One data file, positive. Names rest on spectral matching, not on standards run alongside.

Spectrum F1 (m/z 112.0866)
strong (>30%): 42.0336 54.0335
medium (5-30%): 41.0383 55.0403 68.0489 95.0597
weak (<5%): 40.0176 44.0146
C5H10N3+; most likely C5H9N3 as [M+H]+. No structure assigned. Elutes at 30.1 min.
Fragment ions: 41.0383: C3H5+ (loss of C2H5N3) | 42.0336: C2H4N+ (loss of C3H6N2) | 54.0335: C3H4N+ (loss of C2H6N2) | 68.0489: C4H6N+ (loss of CH4N2) | 95.0597: C5H7N2+ (loss of NH3)

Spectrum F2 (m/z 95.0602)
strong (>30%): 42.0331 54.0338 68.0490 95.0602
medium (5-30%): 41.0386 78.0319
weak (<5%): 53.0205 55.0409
Ion formula C5H7N2+; adduct and structure open. Elutes at 30.0 min.
Fragment ions: 41.0386: C3H5+ (loss of C2H2N2) | 42.0331: C2H4N+ (loss of C3H3N) | 54.0338: C3H4N+ (loss of C2H3N) | 68.0490: C4H6N+ (loss of HCN) | 95.0602: C5H7N2+ precursor

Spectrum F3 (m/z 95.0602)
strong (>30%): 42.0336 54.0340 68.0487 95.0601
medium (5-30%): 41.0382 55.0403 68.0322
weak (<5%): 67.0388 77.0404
Ion formula C5H7N2+; adduct and structure open. Elutes at 30.2 min.
Fragment ions: 41.0382: C3H5+ (loss of C2H2N2) | 42.0336: C2H4N+ (loss of C3H3N) | 54.0340: C3H4N+ (loss of C2H3N) | 68.0487: C4H6N+ (loss of HCN) | 95.0601: C5H7N2+ precursor

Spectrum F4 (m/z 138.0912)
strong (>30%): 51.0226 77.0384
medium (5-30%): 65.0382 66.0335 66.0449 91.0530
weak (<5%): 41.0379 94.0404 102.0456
Ion formula C8H12NO+; adduct and structure open. Likely class: Benzene and substituted derivatives. Elutes at 30.3 min.
Fragment ions: 51.0226: C4H3+ (loss of C4H9NO) | 65.0382: C5H5+ (loss of C3H7NO) | 66.0335: C4H4N+ (loss of C4H8O) | 77.0384: C6H5+ (loss of C2H7NO) | 91.0530: C7H7+ (loss of CH5NO)

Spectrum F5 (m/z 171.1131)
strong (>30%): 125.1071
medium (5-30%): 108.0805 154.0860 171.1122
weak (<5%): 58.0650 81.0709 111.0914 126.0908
C8H15N2O2+; most likely C8H14N2O2 as [M+H]+. No structure assigned. Likely class: Carboxylic acids and derivatives. Elutes at 30.0 min.
Fragment ions: 108.0805: C7H10N+ (loss of CH5NO2) | 111.0914: C6H11N2+ (loss of C2H4O2) | 125.1071: C7H13N2+ (loss of CH2O2) | 126.0908: C7H12NO+ (loss of CH3NO) | 154.0860: C8H12NO2+ (loss of NH3) | 171.1122: C8H15N2O2+ precursor

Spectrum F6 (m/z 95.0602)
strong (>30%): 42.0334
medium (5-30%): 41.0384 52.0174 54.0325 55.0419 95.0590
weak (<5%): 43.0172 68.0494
Ion formula C5H7N2+; adduct and structure open. Elutes at 30.2 min.
Fragment ions: 41.0384: C3H5+ (loss of C2H2N2) | 42.0334: C2H4N+ (loss of C3H3N) | 52.0174: C3H2N+ (loss of C2H5N) | 68.0494: C4H6N+ (loss of HCN)

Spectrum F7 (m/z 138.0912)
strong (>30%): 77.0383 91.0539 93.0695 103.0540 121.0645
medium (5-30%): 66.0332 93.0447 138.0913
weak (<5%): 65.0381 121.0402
Level 2: Tyramine | C8H11NO | [M+H]+ | NCCc1ccc(O)cc1. Compound class: Benzenoids / Benzene and substituted derivatives. Elutes at 30.0 min.
Fragment ions: 77.0383: C6H5+ phenyl | 91.0539: C7H7+ benzyl/tropylium | 93.0695: C7H9+ (loss of CH3NO) | 103.0540: C8H7+ (loss of H2O + NH3) | 121.0645: C8H9O+ (loss of NH3) | 138.0913: C8H12NO+ precursor

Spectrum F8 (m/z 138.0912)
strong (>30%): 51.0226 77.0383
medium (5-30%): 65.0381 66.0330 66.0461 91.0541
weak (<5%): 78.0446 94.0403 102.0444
Ion formula C8H12NO+; adduct and structure open. Likely class: Benzene and substituted derivatives. Elutes at 30.1 min.
Fragment ions: 51.0226: C4H3+ (loss of C4H9NO) | 65.0381: C5H5+ (loss of C3H7NO) | 66.0330: C4H4N+ (loss of C4H8O) | 77.0383: C6H5+ (loss of C2H7NO) | 91.0541: C7H7+ (loss of CH5NO)

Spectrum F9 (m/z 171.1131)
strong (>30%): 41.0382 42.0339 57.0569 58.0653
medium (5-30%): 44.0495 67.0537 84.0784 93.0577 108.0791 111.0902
C8H15N2O2+; most likely C8H14N2O2 as [M+H]+. No structure assigned. Elutes at 30.0 min.
Fragment ions: 41.0382: C3H5+ (loss of C5H10N2O2) | 42.0339: C2H4N+ (loss of C6H11NO2) | 44.0495: C2H6N+ (loss of C6H9NO2) | 58.0653: C3H8N+ (loss of C5H7NO2) | 67.0537: C5H7+ (loss of C3H8N2O2) | 93.0577: C6H7N+•

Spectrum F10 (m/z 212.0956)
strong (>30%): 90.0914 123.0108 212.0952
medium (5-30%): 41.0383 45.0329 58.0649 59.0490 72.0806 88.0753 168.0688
Ion formula C7H18NO4S+; adduct and structure open. Likely class: Organic sulfonic acids and derivatives. Elutes at 30.1 min.
Fragment ions: 41.0383: C3H5+ (loss of C4H13NO4S) | 45.0329: C2H5O+ (loss of C5H13NO3S) | 58.0649: C3H8N+ (loss of C4H10O4S) | 59.0490: C3H7O+ (loss of C4H11NO3S) | 72.0806: C4H10N+ (loss of C3H8O4S) | 88.0753: C4H10NO+ (loss of C3H8O3S) | 90.0914: C4H12NO+ (loss of C3H6O3S) | 123.0108: C3H7O3S+ (loss of C4H11NO) | 168.0688: C5H14NO3S+ (loss of C2H4O) | 212.0952: C7H18NO4S+ precursor

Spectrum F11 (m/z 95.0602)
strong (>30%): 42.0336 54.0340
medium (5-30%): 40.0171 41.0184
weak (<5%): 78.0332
Ion formula C5H7N2+; adduct and structure open. Elutes at 30.0 min.
Fragment ions: 42.0336: C2H4N+ (loss of C3H3N) | 54.0340: C3H4N+ (loss of C2H3N)

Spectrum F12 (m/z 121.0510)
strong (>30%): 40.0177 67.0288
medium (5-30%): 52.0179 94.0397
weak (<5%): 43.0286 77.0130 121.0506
Purine, C5H4N4, [M+H]+, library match (level 2). SMILES c1ncnc2[nH]cnc12. Class: Organoheterocyclic compounds > Imidazopyrimidines. Elutes at 30.3 min.
Fragment ions: 40.0177: C2H2N+ (loss of C3H3N3) | 52.0179: C3H2N+ (loss of C2H3N3) | 67.0288: C3H3N2+ (loss of C2H2N2) | 94.0397: C4H4N3+ (loss of HCN) | 121.0506: C5H5N4+ precursor

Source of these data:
Source: Mus musculus
MS platform: Agilent 6545 series quadrupole
This injection: time: day 14; strain: C57BL/6; mouse group: B; material: feces
Title: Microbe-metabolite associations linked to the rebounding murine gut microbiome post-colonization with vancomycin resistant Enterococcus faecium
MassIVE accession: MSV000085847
